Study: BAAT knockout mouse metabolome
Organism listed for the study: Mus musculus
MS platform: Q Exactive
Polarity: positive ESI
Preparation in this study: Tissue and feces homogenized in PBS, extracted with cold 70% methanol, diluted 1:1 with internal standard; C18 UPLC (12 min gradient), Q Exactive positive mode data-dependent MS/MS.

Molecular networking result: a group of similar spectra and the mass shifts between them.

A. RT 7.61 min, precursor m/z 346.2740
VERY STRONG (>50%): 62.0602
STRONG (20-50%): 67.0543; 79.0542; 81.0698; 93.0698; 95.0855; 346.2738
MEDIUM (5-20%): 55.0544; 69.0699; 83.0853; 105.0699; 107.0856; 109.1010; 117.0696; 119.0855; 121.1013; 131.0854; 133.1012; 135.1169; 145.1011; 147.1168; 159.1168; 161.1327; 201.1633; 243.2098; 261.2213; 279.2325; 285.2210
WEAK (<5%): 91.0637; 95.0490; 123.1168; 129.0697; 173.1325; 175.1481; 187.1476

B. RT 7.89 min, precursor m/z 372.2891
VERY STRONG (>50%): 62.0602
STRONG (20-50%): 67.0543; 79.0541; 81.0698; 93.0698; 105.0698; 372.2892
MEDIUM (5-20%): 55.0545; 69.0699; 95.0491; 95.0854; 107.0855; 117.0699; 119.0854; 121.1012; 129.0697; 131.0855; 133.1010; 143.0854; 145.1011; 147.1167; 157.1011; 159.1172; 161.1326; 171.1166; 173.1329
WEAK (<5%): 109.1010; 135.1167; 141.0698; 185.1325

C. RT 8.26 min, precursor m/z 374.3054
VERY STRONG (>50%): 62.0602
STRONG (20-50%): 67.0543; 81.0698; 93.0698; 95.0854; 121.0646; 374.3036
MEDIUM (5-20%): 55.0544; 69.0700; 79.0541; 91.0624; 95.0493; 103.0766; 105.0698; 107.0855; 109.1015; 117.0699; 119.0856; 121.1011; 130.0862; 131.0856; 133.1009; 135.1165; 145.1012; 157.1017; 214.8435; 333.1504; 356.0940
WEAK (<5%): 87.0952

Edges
A to B: +26.0151, +C2H2
A to C: +28.0314, +C2H4

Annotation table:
A: Peaks explained: 81.0698 C6H9+, 62.0602 C2H8NO+. N-acylethanolamine; NAE 20:5; C22H35NO2; [M+H]+.
B: Level 3: NAE 22:6 | C24H37NO2 | [M+H]+. The chain is known only by its carbons and double bonds.
C: Level 3: NAE 22:5 | C24H39NO2 | [M+H]+. The chain is known only by its carbons and double bonds.
